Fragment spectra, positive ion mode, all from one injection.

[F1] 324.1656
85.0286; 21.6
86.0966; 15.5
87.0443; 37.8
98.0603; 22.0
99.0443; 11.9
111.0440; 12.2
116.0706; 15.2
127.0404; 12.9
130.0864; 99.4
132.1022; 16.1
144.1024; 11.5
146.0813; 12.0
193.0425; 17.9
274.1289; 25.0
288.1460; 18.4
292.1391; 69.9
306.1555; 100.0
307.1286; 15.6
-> C13H26NO8+; most likely C13H25NO8 as [M+H]+. No structure assigned. Eluted at 0.9 min.
Peak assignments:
- 85.0286 C4H5O2+
- 86.0966 C5H12N+
- 87.0443 C4H7O2+
- 98.0603 C5H8NO+
- 99.0443 C5H7O2+
- 111.0440 C6H7O2+
- 116.0706 C5H10NO2+
- 130.0864 C6H12NO2+
- 132.1022 C6H14NO2+
- 144.1024 C7H14NO2+
- 146.0813 C6H12NO3+
- 274.1289 C12H20NO6+
- 292.1391 C12H22NO7+
- 306.1555 C13H24NO7+

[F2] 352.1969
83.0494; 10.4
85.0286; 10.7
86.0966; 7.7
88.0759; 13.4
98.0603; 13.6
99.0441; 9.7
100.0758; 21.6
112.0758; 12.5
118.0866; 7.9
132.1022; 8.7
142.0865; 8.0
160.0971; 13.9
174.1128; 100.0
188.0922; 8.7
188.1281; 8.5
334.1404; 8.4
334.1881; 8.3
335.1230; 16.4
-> Composition C15H30NO8+; not identified further. Class: Organooxygen compounds. Eluted at 1.0 min.
Peak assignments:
- 83.0494 C5H7O+
- 85.0286 C4H5O2+
- 86.0966 C5H12N+
- 88.0759 C4H10NO+
- 98.0603 C5H8NO+
- 99.0441 C5H7O2+
- 100.0758 C5H10NO+
- 112.0758 C6H10NO+
- 118.0866 C5H12NO2+
- 132.1022 C6H14NO2+
- 142.0865 C7H12NO2+
- 160.0971 C7H14NO3+
- 174.1128 C8H16NO3+
- 188.0922 C8H14NO4+
- 188.1281 C9H18NO3+

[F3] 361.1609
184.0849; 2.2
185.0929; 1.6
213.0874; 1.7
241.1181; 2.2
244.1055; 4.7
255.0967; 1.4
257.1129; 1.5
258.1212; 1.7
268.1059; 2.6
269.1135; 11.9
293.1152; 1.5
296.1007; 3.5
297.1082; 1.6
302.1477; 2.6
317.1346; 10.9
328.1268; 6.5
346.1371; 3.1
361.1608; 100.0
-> C15H25N2O8+; most likely C15H24N2O8 as [M+H]+. No structure assigned. Class: Carboxylic acids and derivatives. Eluted at 1.0 min.
Peak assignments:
- 184.0849 C8H12N2O3+•
- 185.0929 C8H13N2O3+
- 213.0874 C9H13N2O4+
- 241.1181 C11H17N2O4+
- 244.1055 C10H16N2O5+•
- 257.1129 C11H17N2O5+
- 258.1212 C11H18N2O5+•
- 268.1059 C12H16N2O5+•
- 269.1135 C12H17N2O5+
- 296.1007 C13H16N2O6+•
- 297.1082 C13H17N2O6+
- 302.1477 C13H22N2O6+•
- 317.1346 C13H21N2O7+
- 328.1268 C14H20N2O7+•
- 346.1371 C14H22N2O8+•
- 361.1608 C15H25N2O8+ (precursor)
Chance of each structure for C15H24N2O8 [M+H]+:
- COC1=C(NC(C(=O)O)C(C)O)CC(O)(CO)CC1=NC=C(O)CO (in silico): 0.06
- COC1=C(NCC(C)=O)CC(O)(CO)C(O)C1=NC(C(=O)O)C(C)O: 0.04
- not listed: 0.90

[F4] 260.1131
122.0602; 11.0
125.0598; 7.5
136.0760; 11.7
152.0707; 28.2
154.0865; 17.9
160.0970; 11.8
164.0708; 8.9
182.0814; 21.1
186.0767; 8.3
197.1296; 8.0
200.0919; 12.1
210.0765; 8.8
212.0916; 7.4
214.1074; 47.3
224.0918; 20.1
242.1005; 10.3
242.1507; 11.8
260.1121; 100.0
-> C11H18NO6+; most likely C11H17NO6 as [M+H]+. No structure assigned. Class: Carboxylic acids and derivatives. Eluted at 1.2 min.
Peak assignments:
- 122.0602 C7H8NO+
- 125.0598 C7H9O2+
- 136.0760 C8H10NO+
- 152.0707 C8H10NO2+
- 154.0865 C8H12NO2+
- 160.0970 C7H14NO3+
- 164.0708 C9H10NO2+
- 182.0814 C9H12NO3+
- 186.0767 C8H12NO4+
- 200.0919 C9H14NO4+
- 210.0765 C10H12NO4+
- 212.0916 C10H14NO4+
- 214.1074 C10H16NO4+
- 224.0918 C11H14NO4+
- 260.1121 C11H18NO6+ (precursor)

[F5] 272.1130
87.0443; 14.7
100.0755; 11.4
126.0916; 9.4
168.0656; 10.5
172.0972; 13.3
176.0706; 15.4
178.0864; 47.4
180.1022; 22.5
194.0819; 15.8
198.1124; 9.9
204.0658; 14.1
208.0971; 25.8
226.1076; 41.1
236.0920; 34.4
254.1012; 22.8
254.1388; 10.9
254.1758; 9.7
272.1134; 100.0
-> C12H18NO6+; most likely C12H17NO6 as [M+H]+. No structure assigned. Eluted at 1.5 min.
Peak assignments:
- 87.0443 C4H7O2+
- 100.0755 C5H10NO+
- 126.0916 C7H12NO+
- 168.0656 C8H10NO3+
- 172.0972 C8H14NO3+
- 176.0706 C10H10NO2+
- 178.0864 C10H12NO2+
- 180.1022 C10H14NO2+
- 194.0819 C10H12NO3+
- 198.1124 C10H16NO3+
- 204.0658 C11H10NO3+
- 208.0971 C11H14NO3+
- 226.1076 C11H16NO4+
- 236.0920 C12H14NO4+
- 272.1134 C12H18NO6+ (precursor)

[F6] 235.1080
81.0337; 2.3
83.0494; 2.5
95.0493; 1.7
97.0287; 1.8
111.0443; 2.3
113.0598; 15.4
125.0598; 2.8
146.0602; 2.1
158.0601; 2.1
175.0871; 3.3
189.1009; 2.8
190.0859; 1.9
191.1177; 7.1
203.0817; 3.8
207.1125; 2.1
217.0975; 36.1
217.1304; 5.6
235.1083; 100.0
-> Composition C12H15N2O3+; not identified further. Eluted at 2.1 min.
Peak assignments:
- 81.0337 C5H5O+
- 83.0494 C5H7O+
- 95.0493 C6H7O+
- 97.0287 C5H5O2+
- 111.0443 C6H7O2+
- 113.0598 C6H9O2+
- 125.0598 C7H9O2+
- 146.0602 C9H8NO+
- 158.0601 C10H8NO+
- 175.0871 C10H11N2O+
- 190.0859 C11H12NO2+
- 191.1177 C11H15N2O+
- 203.0817 C11H11N2O2+
- 207.1125 C11H15N2O2+
- 217.0975 C12H13N2O2+
- 235.1083 C12H15N2O3+ (precursor)

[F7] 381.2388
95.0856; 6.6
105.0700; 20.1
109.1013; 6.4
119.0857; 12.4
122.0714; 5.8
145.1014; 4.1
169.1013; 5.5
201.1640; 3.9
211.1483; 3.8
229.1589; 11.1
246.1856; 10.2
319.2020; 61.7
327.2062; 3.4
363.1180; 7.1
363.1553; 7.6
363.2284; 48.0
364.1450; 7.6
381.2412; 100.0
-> Unassigned. Eluted at 3.0 min.

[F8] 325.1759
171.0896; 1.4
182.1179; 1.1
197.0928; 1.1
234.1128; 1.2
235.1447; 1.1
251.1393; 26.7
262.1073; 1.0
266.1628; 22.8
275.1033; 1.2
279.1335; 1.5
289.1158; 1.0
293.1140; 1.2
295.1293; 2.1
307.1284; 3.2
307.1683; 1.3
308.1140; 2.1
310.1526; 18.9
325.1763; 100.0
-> C16H25N2O5+; most likely C16H24N2O5 as [M+H]+. No structure assigned. Eluted at 3.4 min.
Peak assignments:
- 182.1179 C10H16NO2+
- 197.0928 C9H13N2O3+
- 234.1128 C13H16NO3+
- 251.1393 C13H19N2O3+
- 266.1628 C14H22N2O3+•
- 279.1335 C14H19N2O4+
- 295.1293 C14H19N2O5+
- 310.1526 C15H22N2O5+•
- 325.1763 C16H25N2O5+ (precursor)
Chance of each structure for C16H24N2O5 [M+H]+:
- COC1=C(NC2=CCCCC2)CC(O)(CO)CC1=NCC(=O)O (in silico): 0.15
- not listed: 0.85

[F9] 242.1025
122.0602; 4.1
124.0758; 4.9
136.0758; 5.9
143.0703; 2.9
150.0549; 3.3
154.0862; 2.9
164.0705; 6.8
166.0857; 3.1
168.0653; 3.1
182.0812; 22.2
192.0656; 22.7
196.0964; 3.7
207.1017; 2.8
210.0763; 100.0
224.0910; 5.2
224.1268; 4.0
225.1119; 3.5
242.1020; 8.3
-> Composition C11H16NO5+; not identified further. Eluted at 3.8 min.
Peak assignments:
- 122.0602 C7H8NO+
- 124.0758 C7H10NO+
- 136.0758 C8H10NO+
- 164.0705 C9H10NO2+
- 182.0812 C9H12NO3+
- 192.0656 C10H10NO3+
- 210.0763 C10H12NO4+
- 224.0910 C11H14NO4+
- 242.1020 C11H16NO5+ (precursor)

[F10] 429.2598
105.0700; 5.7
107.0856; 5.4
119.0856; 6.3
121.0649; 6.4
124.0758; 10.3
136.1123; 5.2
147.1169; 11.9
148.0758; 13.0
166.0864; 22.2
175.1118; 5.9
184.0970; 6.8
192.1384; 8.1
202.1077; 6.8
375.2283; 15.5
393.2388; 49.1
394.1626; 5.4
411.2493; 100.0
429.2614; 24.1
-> C21H37N2O7+; most likely C21H36N2O7 as [M+H]+. No structure assigned. Eluted at 4.0 min.
Peak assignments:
- 105.0700 C8H9+
- 107.0856 C8H11+
- 119.0856 C9H11+
- 121.0649 C8H9O+
- 124.0758 C7H10NO+
- 136.1123 C9H14N+
- 147.1169 C11H15+
- 148.0758 C9H10NO+
- 166.0864 C9H12NO2+
- 175.1118 C12H15O+
- 184.0970 C9H14NO3+
- 192.1384 C12H18NO+
- 202.1077 C9H16NO4+
- 375.2283 C21H31N2O4+
- 393.2388 C21H33N2O5+
- 411.2493 C21H35N2O6+
- 429.2614 C21H37N2O7+ (precursor)

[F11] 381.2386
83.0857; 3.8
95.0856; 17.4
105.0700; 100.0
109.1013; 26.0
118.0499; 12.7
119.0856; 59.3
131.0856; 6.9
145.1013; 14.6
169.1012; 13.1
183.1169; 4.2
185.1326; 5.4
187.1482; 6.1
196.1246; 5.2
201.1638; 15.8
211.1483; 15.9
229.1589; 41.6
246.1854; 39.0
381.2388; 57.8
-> Formula C20H32N2O5 ([M+H]+), rings plus double bonds: 6. No structure assigned. Eluted at 5.1 min.
Peak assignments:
- 95.0856 C7H11+
- 105.0700 C8H9+
- 109.1013 C8H13+
- 118.0499 C4H8NO3+
- 119.0856 C9H11+
- 131.0856 C10H11+
- 169.1012 C13H13+
- 183.1169 C14H15+
- 185.1326 C14H17+
- 187.1482 C14H19+
- 201.1638 C15H21+
- 229.1589 C16H21O+
- 246.1854 C16H24NO+
- 381.2388 C20H33N2O5+ (precursor)

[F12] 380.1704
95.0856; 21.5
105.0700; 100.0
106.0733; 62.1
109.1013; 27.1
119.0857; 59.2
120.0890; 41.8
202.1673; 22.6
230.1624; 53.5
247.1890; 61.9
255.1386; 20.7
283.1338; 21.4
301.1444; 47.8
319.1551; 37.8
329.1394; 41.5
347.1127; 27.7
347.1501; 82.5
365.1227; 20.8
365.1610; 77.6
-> Composition C19H26NO7+; not identified further. Another ion of the same compound would help confirm this. Eluted at 5.2 min.
Peak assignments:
- 95.0856 C7H11+
- 105.0700 C8H9+
- 109.1013 C8H13+
- 119.0857 C9H11+
- 255.1386 C17H19O2+
- 283.1338 C18H19O3+
- 301.1444 C18H21O4+
- 319.1551 C18H23O5+

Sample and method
Source given for the study: Ocean Environmental Samples
Acquired on: Q Exactive
Method: Q Exactive LC-MS
Study: 220420 PlumesBlooms EnvMetabOrbi
Accession: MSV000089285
